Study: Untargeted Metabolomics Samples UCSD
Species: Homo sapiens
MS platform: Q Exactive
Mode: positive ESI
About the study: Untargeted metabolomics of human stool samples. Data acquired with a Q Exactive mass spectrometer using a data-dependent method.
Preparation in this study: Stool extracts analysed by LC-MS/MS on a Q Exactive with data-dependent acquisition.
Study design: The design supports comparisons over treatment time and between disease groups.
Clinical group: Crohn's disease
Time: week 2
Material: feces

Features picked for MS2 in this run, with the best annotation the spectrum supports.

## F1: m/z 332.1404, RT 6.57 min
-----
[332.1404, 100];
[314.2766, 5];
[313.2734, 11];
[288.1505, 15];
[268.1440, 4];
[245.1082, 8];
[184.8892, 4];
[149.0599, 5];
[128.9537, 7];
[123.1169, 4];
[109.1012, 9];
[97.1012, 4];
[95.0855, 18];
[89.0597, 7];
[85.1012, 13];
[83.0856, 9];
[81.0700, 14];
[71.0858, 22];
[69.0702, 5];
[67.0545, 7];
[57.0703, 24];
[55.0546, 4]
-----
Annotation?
Likely formula C17H18FN3O3 ([M+H]+, ion C17H19FN3O3+). Likely class: Quinolines and derivatives.
Fragment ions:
55.0546 = C4H7+
57.0703 = C4H9+
67.0545 = C5H7+
69.0702 = C5H9+
71.0858 = C5H11+
81.0700 = C6H9+
83.0856 = C6H11+
85.1012 = C6H13+
95.0855 = C7H11+
97.1012 = C7H13+
109.1012 = C8H13+
123.1169 = C9H15+
149.0599 = C9H9O2+
268.1440 = C16H18N3O+ (loss of CHFO2)
288.1505 = C16H19FN3O+ (loss of CO2)
332.1404 = precursor

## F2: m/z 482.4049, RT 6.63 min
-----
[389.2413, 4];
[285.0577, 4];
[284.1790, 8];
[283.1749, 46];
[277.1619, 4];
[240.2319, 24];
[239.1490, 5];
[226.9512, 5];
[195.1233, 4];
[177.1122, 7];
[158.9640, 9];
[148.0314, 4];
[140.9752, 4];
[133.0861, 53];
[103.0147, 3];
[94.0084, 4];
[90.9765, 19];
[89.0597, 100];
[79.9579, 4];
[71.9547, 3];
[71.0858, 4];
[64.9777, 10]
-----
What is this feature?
The ion is C25H56NO7+. Likely class: Organooxygen compounds.
Fragment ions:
195.1233 = C8H19O5+
239.1490 = C10H23O6+
240.2319 = C15H30NO+
283.1749 = C12H27O7+

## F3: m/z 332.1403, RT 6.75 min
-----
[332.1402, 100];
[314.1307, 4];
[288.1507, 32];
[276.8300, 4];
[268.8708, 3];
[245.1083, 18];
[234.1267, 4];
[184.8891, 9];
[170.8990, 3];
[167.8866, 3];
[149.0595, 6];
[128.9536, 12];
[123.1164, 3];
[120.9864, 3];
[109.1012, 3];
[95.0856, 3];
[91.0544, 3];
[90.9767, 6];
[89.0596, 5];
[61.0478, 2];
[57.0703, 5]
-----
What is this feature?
Likely formula C17H18FN3O3 ([M+H]+, ion C17H19FN3O3+). Likely class: Quinolines and derivatives.
Fragment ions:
57.0703 = C4H9+
91.0544 = C7H7+
95.0856 = C7H11+
109.1012 = C8H13+
123.1164 = C9H15+
149.0595 = C9H9O2+
288.1507 = C16H19FN3O+ (loss of CO2)
314.1307 = C17H17FN3O2+ (loss of H2O)
332.1402 = precursor

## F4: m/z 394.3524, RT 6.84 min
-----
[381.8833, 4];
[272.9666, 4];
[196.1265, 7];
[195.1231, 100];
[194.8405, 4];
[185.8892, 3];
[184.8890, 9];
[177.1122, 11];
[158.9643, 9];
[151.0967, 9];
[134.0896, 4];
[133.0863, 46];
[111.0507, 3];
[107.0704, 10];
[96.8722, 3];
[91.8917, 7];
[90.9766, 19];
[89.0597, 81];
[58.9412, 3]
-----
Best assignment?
Likely formula C21H44O5 ([M+NH4]+, ion C21H48NO5+). Likely class: Organooxygen compounds.
Chance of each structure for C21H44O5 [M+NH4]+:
2-[2-[2-(2-tridecoxyethoxy)ethoxy]ethoxy]ethanol, CCCCCCCCCCCCCOCCOCCOCCOCCO 13%
2-[2-[2-(2-tridecan-7-yloxyethoxy)ethoxy]ethoxy]ethanol, CCCCCCC(CCCCCC)OCCOCCOCCOCCO 6%
CCCCCCCCCCCC(C)OCCOCCOCCOCCO (in silico) 4%
not listed 77%
Fragment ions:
107.0704 = C4H11O3+
151.0967 = C6H15O4+
195.1231 = C8H19O5+

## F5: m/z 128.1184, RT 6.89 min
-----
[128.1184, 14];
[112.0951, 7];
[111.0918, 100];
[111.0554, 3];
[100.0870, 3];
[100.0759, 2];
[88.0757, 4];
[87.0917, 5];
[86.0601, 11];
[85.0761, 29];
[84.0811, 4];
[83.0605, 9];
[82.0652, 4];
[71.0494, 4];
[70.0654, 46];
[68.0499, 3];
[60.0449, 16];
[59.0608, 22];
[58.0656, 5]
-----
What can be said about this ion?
The ion is C6H14N3+.
Chance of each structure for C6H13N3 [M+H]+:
2-(2-methyl-4,5-dihydroimidazol-1-yl)ethanamine, CC1=NCCN1CCN 10%
not listed 90%
Fragment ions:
58.0656 = C3H8N+ (loss of C3H6N2)
59.0608 = C2H7N2+ (loss of C4H7N)
70.0654 = C4H8N+ (loss of C2H6N2)
82.0652 = C5H8N+ (loss of CH6N2)
83.0605 = C4H7N2+ (loss of C2H7N)
85.0761 = C4H9N2+ (loss of C2H5N)
87.0917 = C4H11N2+ (loss of C2H3N)
111.0918 = C6H11N2+ (loss of NH3)
128.1184 = precursor

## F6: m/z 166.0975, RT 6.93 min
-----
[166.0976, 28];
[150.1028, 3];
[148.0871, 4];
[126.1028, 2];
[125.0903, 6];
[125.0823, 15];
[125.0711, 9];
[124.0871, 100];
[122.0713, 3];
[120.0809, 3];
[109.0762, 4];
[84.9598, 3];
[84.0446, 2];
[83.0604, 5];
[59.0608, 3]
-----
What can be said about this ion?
Likely formula C8H11N3O ([M+H]+, ion C8H12N3O+).
Chance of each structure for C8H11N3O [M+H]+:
N-(2,5-dimethylpyrimidin-4-yl)acetamide, CC(=O)Nc1nc(C)ncc1C (in silico) 9%
CC(=O)Nc1cnc(C)nc1C (in silico) 4%
CC(=O)Nc1nc(C)cnc1C (in silico) 4%
not listed 83%
Fragment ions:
83.0604 = C4H7N2+ (loss of C4H5NO)
124.0871 = C6H10N3+ (loss of C2H2O)
125.0711 = C6H9N2O+ (loss of C2H3N)
148.0871 = C8H10N3+ (loss of H2O)
166.0976 = precursor

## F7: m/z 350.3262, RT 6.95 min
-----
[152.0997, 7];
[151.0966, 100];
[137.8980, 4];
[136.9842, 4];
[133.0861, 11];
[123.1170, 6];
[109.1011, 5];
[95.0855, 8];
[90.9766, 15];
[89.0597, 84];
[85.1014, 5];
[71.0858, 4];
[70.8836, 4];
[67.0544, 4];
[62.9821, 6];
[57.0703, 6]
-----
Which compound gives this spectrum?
Likely formula C19H40O4 ([M+NH4]+, ion C19H44NO4+). Likely class: Organooxygen compounds.
Chance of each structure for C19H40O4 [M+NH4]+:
2-[2-(2-tridecoxyethoxy)ethoxy]ethanol, CCCCCCCCCCCCCOCCOCCOCCO 50%
2-[2-(2-tridecan-2-yloxyethoxy)ethoxy]ethanol, CCCCCCCCCCCC(C)OCCOCCOCCO 9%
not listed 41%
Fragment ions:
57.0703 = C4H9+
67.0544 = C5H7+
71.0858 = C5H11+
85.1014 = C6H13+
95.0855 = C7H11+
109.1011 = C8H13+
123.1170 = C9H15+
151.0966 = C6H15O4+

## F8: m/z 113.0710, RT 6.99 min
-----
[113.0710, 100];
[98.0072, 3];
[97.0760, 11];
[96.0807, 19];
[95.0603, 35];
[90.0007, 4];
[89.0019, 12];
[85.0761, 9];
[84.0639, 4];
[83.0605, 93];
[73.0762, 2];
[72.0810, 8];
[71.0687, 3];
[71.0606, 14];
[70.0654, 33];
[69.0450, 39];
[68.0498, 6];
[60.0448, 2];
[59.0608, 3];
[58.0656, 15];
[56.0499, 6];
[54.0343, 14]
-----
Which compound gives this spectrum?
Likely formula C5H8N2O ([M+H]+, ion C5H9N2O+).
Fragment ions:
54.0343 = C3H4N+ (loss of C2H5NO)
56.0499 = C3H6N+ (loss of C2H3NO)
58.0656 = C3H8N+ (loss of C2HNO)
68.0498 = C4H6N+ (loss of CH3NO)
69.0450 = C3H5N2+ (loss of C2H4O)
70.0654 = C4H8N+ (loss of HNCO)
71.0606 = C3H7N2+ (loss of C2H2O)
83.0605 = C4H7N2+ (loss of CH2O)
85.0761 = C4H9N2+ (loss of CO)
95.0603 = C5H7N2+ (loss of H2O)
113.0710 = precursor

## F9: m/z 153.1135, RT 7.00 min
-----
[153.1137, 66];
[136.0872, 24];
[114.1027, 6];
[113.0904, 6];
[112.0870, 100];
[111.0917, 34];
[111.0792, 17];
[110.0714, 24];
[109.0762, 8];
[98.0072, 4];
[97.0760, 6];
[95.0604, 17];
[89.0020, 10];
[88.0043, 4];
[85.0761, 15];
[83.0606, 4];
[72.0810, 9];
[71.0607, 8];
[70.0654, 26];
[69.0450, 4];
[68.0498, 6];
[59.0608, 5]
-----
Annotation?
The ion is C7H13N4+.
Fragment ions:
59.0608 = C2H7N2+ (loss of C5H6N2)
68.0498 = C4H6N+ (loss of C3H7N3)
70.0654 = C4H8N+ (loss of C3H5N3)
71.0607 = C3H7N2+ (loss of C4H6N2)
72.0810 = C4H10N+ (loss of C3H3N3)
85.0761 = C4H9N2+ (loss of C3H4N2)
95.0604 = C5H7N2+ (loss of C2H6N2)
97.0760 = C5H9N2+ (loss of C2H4N2)
109.0762 = C6H9N2+ (loss of CH4N2)
110.0714 = C5H8N3+ (loss of C2H5N)
111.0917 = C6H11N2+ (loss of CH2N2)
112.0870 = C5H10N3+ (loss of C2H3N)
114.1027 = C5H12N3+ (loss of C2HN)
136.0872 = C7H10N3+ (loss of NH3)
153.1137 = precursor

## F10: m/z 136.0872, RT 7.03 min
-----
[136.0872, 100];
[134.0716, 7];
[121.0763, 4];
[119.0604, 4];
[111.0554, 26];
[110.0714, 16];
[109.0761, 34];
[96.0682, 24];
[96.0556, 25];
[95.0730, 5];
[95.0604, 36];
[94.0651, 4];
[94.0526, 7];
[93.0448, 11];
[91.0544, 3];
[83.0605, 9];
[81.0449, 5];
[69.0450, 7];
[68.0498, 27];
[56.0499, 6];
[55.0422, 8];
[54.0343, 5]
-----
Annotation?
The ion is C7H10N3+.
Fragment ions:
54.0343 = C3H4N+ (loss of C4H6N2)
56.0499 = C3H6N+ (loss of C4H4N2)
68.0498 = C4H6N+ (loss of C3H4N2)
69.0450 = C3H5N2+ (loss of C4H5N)
81.0449 = C4H5N2+ (loss of C3H5N)
83.0605 = C4H7N2+ (loss of C3H3N)
93.0448 = C5H5N2+ (loss of C2H5N)
94.0526 = C5H6N2+•
94.0651 = C6H8N+ (loss of CH2N2)
95.0604 = C5H7N2+ (loss of C2H3N)
96.0556 = C4H6N3+ (loss of C3H4)
109.0761 = C6H9N2+ (loss of HCN)
110.0714 = C5H8N3+ (loss of C2H2)
119.0604 = C7H7N2+ (loss of NH3)
136.0872 = precursor

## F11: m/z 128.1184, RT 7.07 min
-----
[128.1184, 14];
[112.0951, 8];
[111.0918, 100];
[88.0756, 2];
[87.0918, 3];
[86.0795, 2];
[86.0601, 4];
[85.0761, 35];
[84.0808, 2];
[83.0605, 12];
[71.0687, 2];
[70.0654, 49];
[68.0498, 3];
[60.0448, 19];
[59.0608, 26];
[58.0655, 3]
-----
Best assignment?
The ion is C6H14N3+.
Chance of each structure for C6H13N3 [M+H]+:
2-(2-methyl-4,5-dihydroimidazol-1-yl)ethanamine, CC1=NCCN1CCN 10%
not listed 90%
Fragment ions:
59.0608 = C2H7N2+ (loss of C4H7N)
70.0654 = C4H8N+ (loss of C2H6N2)
83.0605 = C4H7N2+ (loss of C2H7N)
85.0761 = C4H9N2+ (loss of C2H5N)
111.0918 = C6H11N2+ (loss of NH3)
128.1184 = precursor

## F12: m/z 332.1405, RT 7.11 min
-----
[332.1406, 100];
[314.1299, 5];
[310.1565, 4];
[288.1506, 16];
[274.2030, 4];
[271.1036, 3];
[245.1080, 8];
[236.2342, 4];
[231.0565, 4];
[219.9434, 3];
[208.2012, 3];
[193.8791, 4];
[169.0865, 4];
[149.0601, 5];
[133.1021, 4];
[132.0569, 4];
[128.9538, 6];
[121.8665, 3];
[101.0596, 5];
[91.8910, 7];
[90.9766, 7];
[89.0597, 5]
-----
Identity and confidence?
Likely formula C17H18FN3O3 ([M+H]+, ion C17H19FN3O3+). Likely class: Quinolines and derivatives.
Fragment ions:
101.0596 = C5H9O2+
132.0569 = C4H7FN3O+
169.0865 = C9H13O3+
231.0565 = C12H8FN2O2+
288.1506 = C16H19FN3O+ (loss of CO2)
314.1299 = C17H17FN3O2+ (loss of H2O)
332.1406 = precursor
